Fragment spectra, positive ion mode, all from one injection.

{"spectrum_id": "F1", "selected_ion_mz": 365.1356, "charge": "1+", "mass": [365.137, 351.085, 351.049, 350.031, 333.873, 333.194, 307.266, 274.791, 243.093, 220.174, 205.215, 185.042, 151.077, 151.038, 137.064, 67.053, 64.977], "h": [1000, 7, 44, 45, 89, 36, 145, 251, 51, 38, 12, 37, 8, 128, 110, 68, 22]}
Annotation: Unknown. RT 82.8 min.

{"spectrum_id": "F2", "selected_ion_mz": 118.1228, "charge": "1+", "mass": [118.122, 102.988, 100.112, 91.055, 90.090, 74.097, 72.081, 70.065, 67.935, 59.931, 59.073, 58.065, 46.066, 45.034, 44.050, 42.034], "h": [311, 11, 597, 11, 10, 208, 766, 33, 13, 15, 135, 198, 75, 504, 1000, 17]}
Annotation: [M+H]+ of N,N-Diethylethanolamine (C6H15NO); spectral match. CCN(CC)CCO. RT 82.9 min.
Fragment ions: m/z 44.050 C2H6N+ (loss of C4H10O); m/z 45.034 C2H5O+ (loss of C4H11N); m/z 46.066 C2H8N+ (loss of C4H8O); m/z 58.065 C3H8N+ (loss of C3H8O); m/z 70.065 C4H8N+ (loss of C2H8O); m/z 72.081 C4H10N+ (loss of C2H6O); m/z 74.097 C4H12N+ (loss of C2H4O); m/z 100.112 C6H14N+ (loss of H2O); m/z 118.122 C6H16NO+ (precursor)

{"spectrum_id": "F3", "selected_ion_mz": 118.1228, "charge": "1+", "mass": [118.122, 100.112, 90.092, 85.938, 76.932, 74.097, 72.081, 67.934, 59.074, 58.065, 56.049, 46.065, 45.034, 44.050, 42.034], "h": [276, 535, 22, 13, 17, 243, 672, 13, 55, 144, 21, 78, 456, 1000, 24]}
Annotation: Putatively N,N-Diethylethanolamine (C6H15NO, [M+H]+): CCN(CC)CCO. RT 82.9 min.
Fragment ions: m/z 44.050 C2H6N+ (loss of C4H10O); m/z 45.034 C2H5O+ (loss of C4H11N); m/z 46.065 C2H8N+ (loss of C4H8O); m/z 56.049 C3H6N+ (loss of C3H10O); m/z 58.065 C3H8N+ (loss of C3H8O); m/z 72.081 C4H10N+ (loss of C2H6O); m/z 74.097 C4H12N+ (loss of C2H4O); m/z 100.112 C6H14N+ (loss of H2O); m/z 118.122 C6H16NO+ (precursor)

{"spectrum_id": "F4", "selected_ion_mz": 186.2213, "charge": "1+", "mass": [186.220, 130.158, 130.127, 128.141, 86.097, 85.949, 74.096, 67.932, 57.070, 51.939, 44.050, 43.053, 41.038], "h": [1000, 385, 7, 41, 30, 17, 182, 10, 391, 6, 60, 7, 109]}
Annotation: Ion formula C12H28N+; adduct and structure open. Likely class: Organonitrogen compounds. Confidence 1.00. RT 83.0 min.
Fragment ions: m/z 41.038 C3H5+; m/z 44.050 C2H6N+; m/z 57.070 C4H9+; m/z 74.096 C4H12N+; m/z 86.097 C5H12N+; m/z 186.220 C12H28N+ (precursor)

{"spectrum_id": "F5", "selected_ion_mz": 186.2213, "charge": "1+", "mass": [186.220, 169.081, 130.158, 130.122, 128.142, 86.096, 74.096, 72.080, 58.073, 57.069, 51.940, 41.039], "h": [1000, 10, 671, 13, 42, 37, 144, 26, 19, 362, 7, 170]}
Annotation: Level 2: Tributylamine | C12H27N | [M+H]+ | CCCCN(CCCC)CCCC Isomers are not excluded. RT 83.0 min.
Fragment ions: m/z 57.069 C4H9+; m/z 72.080 C4H10N+; m/z 74.096 C4H12N+; m/z 86.096 C5H12N+; m/z 128.142 C8H18N+ (loss of C4H10); m/z 130.158 C8H20N+ (loss of C4H8); m/z 186.220 C12H28N+ (precursor)

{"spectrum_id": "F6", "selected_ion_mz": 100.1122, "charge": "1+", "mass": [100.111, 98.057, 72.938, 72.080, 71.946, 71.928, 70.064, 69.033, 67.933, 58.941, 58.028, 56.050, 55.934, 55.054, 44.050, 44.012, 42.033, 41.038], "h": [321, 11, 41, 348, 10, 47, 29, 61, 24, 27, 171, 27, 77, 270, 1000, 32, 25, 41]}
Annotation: Likely formula C6H13N ([M+H]+, ion C6H14N+). Confidence 0.97. RT 83.2 min.
Chance of each structure for C6H13N [M+H]+: 0.13 CC1CCCCN1; 0.06 Cyclohexylamine, NC1CCCCC1; 0.03 2,5-dimethylpyrrolidine, CC1CCC(C)N1; 0.78 something else
Fragment ions: m/z 41.038 C3H5+ (loss of C3H9N); m/z 44.050 C2H6N+ (loss of C4H8); m/z 55.054 C4H7+ (loss of C2H7N); m/z 72.080 C4H10N+ (loss of C2H4); m/z 100.111 C6H14N+ (precursor)

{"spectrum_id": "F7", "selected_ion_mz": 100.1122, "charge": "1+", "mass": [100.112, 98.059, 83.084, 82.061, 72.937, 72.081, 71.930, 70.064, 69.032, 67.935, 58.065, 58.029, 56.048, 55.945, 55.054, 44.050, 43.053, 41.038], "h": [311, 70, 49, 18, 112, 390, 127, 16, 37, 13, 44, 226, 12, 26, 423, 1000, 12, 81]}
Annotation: Likely formula C6H13N ([M+H]+, ion C6H14N+). Confidence 0.97. RT 83.2 min.
Chance of each structure for C6H13N [M+H]+: 0.13 CC1CCCCN1; 0.06 Cyclohexylamine, NC1CCCCC1; 0.03 2,5-dimethylpyrrolidine, CC1CCC(C)N1; 0.78 something else
Fragment ions: m/z 41.038 C3H5+ (loss of C3H9N); m/z 44.050 C2H6N+ (loss of C4H8); m/z 55.054 C4H7+ (loss of C2H7N); m/z 58.065 C3H8N+ (loss of C3H6); m/z 72.081 C4H10N+ (loss of C2H4); m/z 100.112 C6H14N+ (precursor)

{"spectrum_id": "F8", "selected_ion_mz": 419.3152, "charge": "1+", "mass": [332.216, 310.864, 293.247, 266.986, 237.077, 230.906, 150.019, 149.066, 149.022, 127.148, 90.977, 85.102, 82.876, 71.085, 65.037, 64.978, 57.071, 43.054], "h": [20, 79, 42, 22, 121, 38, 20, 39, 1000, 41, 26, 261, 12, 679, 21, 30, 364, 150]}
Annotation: C26H42O4, seen as [M+H]+. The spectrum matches Bis(3,5,5-trimethylhexyl) phthalate, CC(CCOC(=O)c1ccccc1C(=O)OCCC(C)CC(C)(C)C)CC(C)(C)C (MSI level 2). Isomers are not excluded. RT 83.3 min.
Fragment ions: m/z 43.054 C3H7+; m/z 71.085 C5H11+; m/z 85.102 C6H13+; m/z 127.148 C9H19+; m/z 149.022 C8H5O3+

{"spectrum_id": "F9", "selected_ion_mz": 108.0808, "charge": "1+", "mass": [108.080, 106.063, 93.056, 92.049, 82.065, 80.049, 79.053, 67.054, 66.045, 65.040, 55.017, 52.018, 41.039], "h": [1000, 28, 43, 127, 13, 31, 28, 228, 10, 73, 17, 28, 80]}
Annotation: Level 2: 2,6-Dimethylpyridine | C7H9N | [M+H]+ | Cc1cccc(C)n1. RT 83.3 min.
Fragment ions: m/z 41.039 C3H5+ (loss of C4H5N); m/z 67.054 C5H7+ (loss of C2H3N); m/z 79.053 C6H7+ (loss of CH3N); m/z 80.049 C5H6N+ (loss of C2H4); m/z 92.049 C6H6N+ (loss of CH4); m/z 108.080 C7H10N+ (precursor)

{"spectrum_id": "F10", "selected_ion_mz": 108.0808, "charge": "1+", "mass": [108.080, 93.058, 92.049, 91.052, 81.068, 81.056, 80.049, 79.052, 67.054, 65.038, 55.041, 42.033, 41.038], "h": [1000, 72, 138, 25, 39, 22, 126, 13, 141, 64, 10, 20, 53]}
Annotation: [M+H]+ of C7H9N. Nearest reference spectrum 2,6-Dimethylpyridine, Cc1cccc(C)n1; the fit is partial, so an isomer is as likely. Alternative with the same formula: 3,5-Dimethylpyridine (Cc1cncc(C)c1). RT 83.3 min.
Fragment ions: m/z 41.038 C3H5+ (loss of C4H5N); m/z 42.033 C2H4N+ (loss of C5H6); m/z 65.038 C5H5+ (loss of C2H5N); m/z 67.054 C5H7+ (loss of C2H3N); m/z 80.049 C5H6N+ (loss of C2H4); m/z 92.049 C6H6N+ (loss of CH4); m/z 93.058 C6H7N+•; m/z 108.080 C7H10N+ (precursor)

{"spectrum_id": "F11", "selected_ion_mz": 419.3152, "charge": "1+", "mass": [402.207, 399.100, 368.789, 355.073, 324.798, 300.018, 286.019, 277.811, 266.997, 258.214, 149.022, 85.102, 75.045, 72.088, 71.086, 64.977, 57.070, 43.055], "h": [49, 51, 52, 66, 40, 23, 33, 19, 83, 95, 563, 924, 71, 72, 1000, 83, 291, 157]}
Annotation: Bis(3,5,5-trimethylhexyl) phthalate, C26H42O4, [M+H]+, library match (level 2). SMILES CC(C)(C)CC(C)CCOC(=O)c1ccccc1C(=O)OCCC(C)CC(C)(C)C Isomers are not excluded. RT 83.4 min.
Fragment ions: m/z 43.055 C3H7+; m/z 57.070 C4H9+; m/z 71.086 C5H11+; m/z 85.102 C6H13+; m/z 149.022 C8H5O3+

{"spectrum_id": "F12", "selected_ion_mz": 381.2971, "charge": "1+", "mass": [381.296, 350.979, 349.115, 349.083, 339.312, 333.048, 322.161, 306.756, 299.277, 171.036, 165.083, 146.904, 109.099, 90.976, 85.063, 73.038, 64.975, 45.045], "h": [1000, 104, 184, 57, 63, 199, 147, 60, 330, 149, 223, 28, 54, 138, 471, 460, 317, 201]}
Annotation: Unknown. RT 83.4 min.

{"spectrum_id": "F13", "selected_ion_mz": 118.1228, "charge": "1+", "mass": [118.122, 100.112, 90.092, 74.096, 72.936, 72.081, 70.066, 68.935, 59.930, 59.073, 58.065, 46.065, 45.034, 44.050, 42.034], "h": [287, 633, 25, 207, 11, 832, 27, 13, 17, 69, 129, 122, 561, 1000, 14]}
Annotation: N,N-Diethylethanolamine, C6H15NO, [M+H]+, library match (level 2). SMILES C(CO)N(CC)CC. RT 83.4 min.
Fragment ions: m/z 44.050 C2H6N+ (loss of C4H10O); m/z 45.034 C2H5O+ (loss of C4H11N); m/z 46.065 C2H8N+ (loss of C4H8O); m/z 58.065 C3H8N+ (loss of C3H8O); m/z 70.066 C4H8N+ (loss of C2H8O); m/z 72.081 C4H10N+ (loss of C2H6O); m/z 74.096 C4H12N+ (loss of C2H4O); m/z 100.112 C6H14N+ (loss of H2O); m/z 118.122 C6H16NO+ (precursor)

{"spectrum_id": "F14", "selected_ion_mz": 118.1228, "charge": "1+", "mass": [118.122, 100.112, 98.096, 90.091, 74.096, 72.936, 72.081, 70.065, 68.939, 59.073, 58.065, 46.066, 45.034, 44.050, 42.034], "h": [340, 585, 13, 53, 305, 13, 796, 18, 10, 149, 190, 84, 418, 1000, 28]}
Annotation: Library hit: N,N-Diethylethanolamine; C6H15NO; [M+H]+; CCN(CC)CCO. A positional isomer or stereoisomer could give the same spectrum. RT 83.5 min.
Fragment ions: m/z 44.050 C2H6N+ (loss of C4H10O); m/z 45.034 C2H5O+ (loss of C4H11N); m/z 46.066 C2H8N+ (loss of C4H8O); m/z 58.065 C3H8N+ (loss of C3H8O); m/z 70.065 C4H8N+ (loss of C2H8O); m/z 72.081 C4H10N+ (loss of C2H6O); m/z 74.096 C4H12N+ (loss of C2H4O); m/z 100.112 C6H14N+ (loss of H2O); m/z 118.122 C6H16NO+ (precursor)

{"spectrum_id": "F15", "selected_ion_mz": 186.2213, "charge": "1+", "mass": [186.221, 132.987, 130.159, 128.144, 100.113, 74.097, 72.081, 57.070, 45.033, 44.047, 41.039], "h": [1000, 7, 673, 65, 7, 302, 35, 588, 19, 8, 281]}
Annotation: Tributylamine, C12H27N, [M+H]+, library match (level 2). SMILES C(CC)CN(CCCC)CCCC No standard was run, so an isomer is possible. RT 83.5 min.
Fragment ions: m/z 57.070 C4H9+; m/z 72.081 C4H10N+; m/z 74.097 C4H12N+; m/z 130.159 C8H20N+ (loss of C4H8); m/z 186.221 C12H28N+ (precursor)

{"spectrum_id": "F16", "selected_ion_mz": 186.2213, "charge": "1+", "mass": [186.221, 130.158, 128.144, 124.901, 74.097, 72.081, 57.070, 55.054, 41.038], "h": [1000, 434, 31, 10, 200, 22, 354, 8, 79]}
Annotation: Level 2: Tributylamine | C12H27N | [M+H]+ | CCCCN(CCCC)CCCC Stereochemistry is not determined. RT 83.5 min.
Fragment ions: m/z 57.070 C4H9+; m/z 72.081 C4H10N+; m/z 74.097 C4H12N+; m/z 128.144 C8H18N+ (loss of C4H10); m/z 130.158 C8H20N+ (loss of C4H8); m/z 186.221 C12H28N+ (precursor)

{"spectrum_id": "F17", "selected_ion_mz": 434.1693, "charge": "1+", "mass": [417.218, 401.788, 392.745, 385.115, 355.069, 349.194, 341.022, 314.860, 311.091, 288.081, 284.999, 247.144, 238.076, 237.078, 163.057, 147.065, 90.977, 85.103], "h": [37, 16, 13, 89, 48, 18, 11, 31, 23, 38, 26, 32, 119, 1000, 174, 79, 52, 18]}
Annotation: No confident match or formula. RT 83.6 min.

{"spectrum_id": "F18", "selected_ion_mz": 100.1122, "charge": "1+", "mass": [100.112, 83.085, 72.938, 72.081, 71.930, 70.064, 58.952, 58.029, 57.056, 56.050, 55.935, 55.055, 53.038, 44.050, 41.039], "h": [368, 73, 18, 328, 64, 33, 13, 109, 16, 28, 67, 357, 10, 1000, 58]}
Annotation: Likely formula C6H13N ([M+H]+, ion C6H14N+). Confidence 0.97. RT 83.8 min.
Chance of each structure for C6H13N [M+H]+: 0.13 CC1CCCCN1; 0.06 Cyclohexylamine, NC1CCCCC1; 0.03 2,5-dimethylpyrrolidine, CC1CCC(C)N1; 0.78 something else
Fragment ions: m/z 41.039 C3H5+ (loss of C3H9N); m/z 44.050 C2H6N+ (loss of C4H8); m/z 55.055 C4H7+ (loss of C2H7N); m/z 72.081 C4H10N+ (loss of C2H4); m/z 83.085 C6H11+ (loss of NH3); m/z 100.112 C6H14N+ (precursor)

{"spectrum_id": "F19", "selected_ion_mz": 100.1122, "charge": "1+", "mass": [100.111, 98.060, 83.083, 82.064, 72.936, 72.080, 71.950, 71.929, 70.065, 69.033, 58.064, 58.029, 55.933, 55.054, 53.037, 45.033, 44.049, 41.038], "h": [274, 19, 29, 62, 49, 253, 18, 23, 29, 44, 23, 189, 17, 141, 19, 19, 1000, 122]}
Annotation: Likely formula C6H13N ([M+H]+, ion C6H14N+). Confidence 0.97. RT 83.8 min.
Chance of each structure for C6H13N [M+H]+: 0.13 CC1CCCCN1; 0.06 Cyclohexylamine, NC1CCCCC1; 0.03 2,5-dimethylpyrrolidine, CC1CCC(C)N1; 0.78 something else
Fragment ions: m/z 41.038 C3H5+ (loss of C3H9N); m/z 44.049 C2H6N+ (loss of C4H8); m/z 55.054 C4H7+ (loss of C2H7N); m/z 72.080 C4H10N+ (loss of C2H4); m/z 100.111 C6H14N+ (precursor)

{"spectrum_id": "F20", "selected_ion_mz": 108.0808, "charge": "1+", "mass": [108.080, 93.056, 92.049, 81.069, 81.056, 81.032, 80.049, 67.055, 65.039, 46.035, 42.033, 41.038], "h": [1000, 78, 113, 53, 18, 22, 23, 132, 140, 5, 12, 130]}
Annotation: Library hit: 2,6-Dimethylpyridine; C7H9N; [M+H]+; Cc1cccc(C)n1. A positional isomer or stereoisomer could give the same spectrum. RT 83.8 min.
Fragment ions: m/z 41.038 C3H5+ (loss of C4H5N); m/z 42.033 C2H4N+ (loss of C5H6); m/z 65.039 C5H5+ (loss of C2H5N); m/z 67.055 C5H7+ (loss of C2H3N); m/z 80.049 C5H6N+ (loss of C2H4); m/z 92.049 C6H6N+ (loss of CH4); m/z 108.080 C7H10N+ (precursor)

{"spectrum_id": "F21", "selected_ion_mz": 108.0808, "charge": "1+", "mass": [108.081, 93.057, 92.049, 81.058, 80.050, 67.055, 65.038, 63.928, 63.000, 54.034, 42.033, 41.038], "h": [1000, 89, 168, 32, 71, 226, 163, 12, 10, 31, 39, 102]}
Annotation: [M+H]+ of 2,6-Dimethylpyridine (C7H9N); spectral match. Cc1cccc(C)n1. RT 83.9 min.
Fragment ions: m/z 41.038 C3H5+ (loss of C4H5N); m/z 42.033 C2H4N+ (loss of C5H6); m/z 65.038 C5H5+ (loss of C2H5N); m/z 67.055 C5H7+ (loss of C2H3N); m/z 80.050 C5H6N+ (loss of C2H4); m/z 92.049 C6H6N+ (loss of CH4); m/z 93.057 C6H7N+•; m/z 108.081 C7H10N+ (precursor)

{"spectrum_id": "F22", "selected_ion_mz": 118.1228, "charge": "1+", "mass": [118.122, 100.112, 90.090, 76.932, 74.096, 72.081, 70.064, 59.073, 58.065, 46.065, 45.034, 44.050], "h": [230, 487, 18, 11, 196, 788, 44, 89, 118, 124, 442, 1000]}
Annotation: Level 2: N,N-Diethylethanolamine | C6H15NO | [M+H]+ | CCN(CC)CCO A positional isomer or stereoisomer could give the same spectrum. RT 84.0 min.
Fragment ions: m/z 44.050 C2H6N+ (loss of C4H10O); m/z 45.034 C2H5O+ (loss of C4H11N); m/z 46.065 C2H8N+ (loss of C4H8O); m/z 58.065 C3H8N+ (loss of C3H8O); m/z 70.064 C4H8N+ (loss of C2H8O); m/z 72.081 C4H10N+ (loss of C2H6O); m/z 74.096 C4H12N+ (loss of C2H4O); m/z 100.112 C6H14N+ (loss of H2O); m/z 118.122 C6H16NO+ (precursor)

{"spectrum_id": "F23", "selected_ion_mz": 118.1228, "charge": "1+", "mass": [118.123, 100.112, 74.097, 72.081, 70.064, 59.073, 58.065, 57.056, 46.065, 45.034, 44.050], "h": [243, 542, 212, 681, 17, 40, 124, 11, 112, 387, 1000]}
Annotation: Putatively N,N-Diethylethanolamine (C6H15NO, [M+H]+): CCN(CC)CCO. RT 84.0 min.
Fragment ions: m/z 44.050 C2H6N+ (loss of C4H10O); m/z 45.034 C2H5O+ (loss of C4H11N); m/z 46.065 C2H8N+ (loss of C4H8O); m/z 58.065 C3H8N+ (loss of C3H8O); m/z 70.064 C4H8N+ (loss of C2H8O); m/z 72.081 C4H10N+ (loss of C2H6O); m/z 74.097 C4H12N+ (loss of C2H4O); m/z 100.112 C6H14N+ (loss of H2O); m/z 118.123 C6H16NO+ (precursor)

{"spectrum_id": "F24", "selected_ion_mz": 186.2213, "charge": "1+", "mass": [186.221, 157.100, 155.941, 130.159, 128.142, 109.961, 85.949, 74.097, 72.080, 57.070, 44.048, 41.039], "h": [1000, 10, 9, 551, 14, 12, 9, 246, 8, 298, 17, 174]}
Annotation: Tributylamine, C12H27N, [M+H]+, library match (level 2). SMILES CCCCN(CCCC)CCCC A positional isomer or stereoisomer could give the same spectrum. RT 84.1 min.
Fragment ions: m/z 57.070 C4H9+; m/z 72.080 C4H10N+; m/z 74.097 C4H12N+; m/z 128.142 C8H18N+ (loss of C4H10); m/z 130.159 C8H20N+ (loss of C4H8); m/z 186.221 C12H28N+ (precursor)

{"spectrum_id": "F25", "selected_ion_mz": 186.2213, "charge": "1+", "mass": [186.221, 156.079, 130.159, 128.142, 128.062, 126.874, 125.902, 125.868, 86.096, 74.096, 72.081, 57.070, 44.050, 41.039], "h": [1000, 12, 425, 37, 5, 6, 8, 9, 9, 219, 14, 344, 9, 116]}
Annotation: Ion formula C12H28N+; adduct and structure open. Confidence 1.00. RT 84.1 min.
Fragment ions: m/z 41.039 C3H5+; m/z 57.070 C4H9+; m/z 74.096 C4H12N+; m/z 130.159 C8H20N+ (loss of C4H8); m/z 186.221 C12H28N+ (precursor)

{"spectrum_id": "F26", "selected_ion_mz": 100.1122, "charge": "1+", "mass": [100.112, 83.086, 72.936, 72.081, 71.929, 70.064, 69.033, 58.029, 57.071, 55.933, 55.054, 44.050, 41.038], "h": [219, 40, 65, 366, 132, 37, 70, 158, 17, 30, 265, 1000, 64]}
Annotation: Likely formula C6H13N ([M+H]+, ion C6H14N+). Confidence 0.97. RT 84.3 min.
Chance of each structure for C6H13N [M+H]+: 0.13 CC1CCCCN1; 0.06 Cyclohexylamine, NC1CCCCC1; 0.03 2,5-dimethylpyrrolidine, CC1CCC(C)N1; 0.78 something else
Fragment ions: m/z 41.038 C3H5+ (loss of C3H9N); m/z 44.050 C2H6N+ (loss of C4H8); m/z 55.054 C4H7+ (loss of C2H7N); m/z 72.081 C4H10N+ (loss of C2H4); m/z 83.086 C6H11+ (loss of NH3); m/z 100.112 C6H14N+ (precursor)

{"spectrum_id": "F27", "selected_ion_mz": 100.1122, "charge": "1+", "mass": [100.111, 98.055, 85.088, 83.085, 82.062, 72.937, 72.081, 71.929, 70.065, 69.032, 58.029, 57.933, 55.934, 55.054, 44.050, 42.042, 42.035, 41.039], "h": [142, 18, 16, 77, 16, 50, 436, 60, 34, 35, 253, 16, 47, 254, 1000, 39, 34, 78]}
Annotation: Likely formula C6H13N ([M+H]+, ion C6H14N+). Confidence 0.97. RT 84.4 min.
Chance of each structure for C6H13N [M+H]+: 0.13 CC1CCCCN1; 0.06 Cyclohexylamine, NC1CCCCC1; 0.03 2,5-dimethylpyrrolidine, CC1CCC(C)N1; 0.78 something else
Fragment ions: m/z 41.039 C3H5+ (loss of C3H9N); m/z 44.050 C2H6N+ (loss of C4H8); m/z 55.054 C4H7+ (loss of C2H7N); m/z 72.081 C4H10N+ (loss of C2H4); m/z 83.085 C6H11+ (loss of NH3); m/z 100.111 C6H14N+ (precursor)

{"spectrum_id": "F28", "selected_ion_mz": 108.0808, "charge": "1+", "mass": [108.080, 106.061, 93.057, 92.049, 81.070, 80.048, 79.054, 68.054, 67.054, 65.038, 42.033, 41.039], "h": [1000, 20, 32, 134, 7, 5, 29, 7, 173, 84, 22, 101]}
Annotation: [M+H]+, C7H9N, Cc1cccc(C)n1, 2,6-Dimethylpyridine [level 2]. RT 84.4 min.
Fragment ions: m/z 41.039 C3H5+ (loss of C4H5N); m/z 42.033 C2H4N+ (loss of C5H6); m/z 65.038 C5H5+ (loss of C2H5N); m/z 67.054 C5H7+ (loss of C2H3N); m/z 79.054 C6H7+ (loss of CH3N); m/z 92.049 C6H6N+ (loss of CH4); m/z 93.057 C6H7N+•; m/z 108.080 C7H10N+ (precursor)

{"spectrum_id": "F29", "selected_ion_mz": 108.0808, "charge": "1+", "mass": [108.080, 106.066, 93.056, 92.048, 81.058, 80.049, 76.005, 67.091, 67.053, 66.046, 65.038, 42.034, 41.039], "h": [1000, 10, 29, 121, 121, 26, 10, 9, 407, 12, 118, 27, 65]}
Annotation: C7H9N, seen as [M+H]+. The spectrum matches 2,6-Dimethylpyridine, Cc1cccc(C)n1 (MSI level 2). Isomers are not excluded. RT 84.4 min.
Fragment ions: m/z 41.039 C3H5+ (loss of C4H5N); m/z 42.034 C2H4N+ (loss of C5H6); m/z 65.038 C5H5+ (loss of C2H5N); m/z 67.053 C5H7+ (loss of C2H3N); m/z 80.049 C5H6N+ (loss of C2H4); m/z 108.080 C7H10N+ (precursor)

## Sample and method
Source: Homo sapiens
Instrument: 6545 Q-TOF LC/MS
Study design: The study tests how chromatographic conditions affect compound identification in untargeted metabolomics of human samples. HILIC and reversed-phase LC were compared while varying injection volume, sample dilution, gradient length and iterative acquisition.
Data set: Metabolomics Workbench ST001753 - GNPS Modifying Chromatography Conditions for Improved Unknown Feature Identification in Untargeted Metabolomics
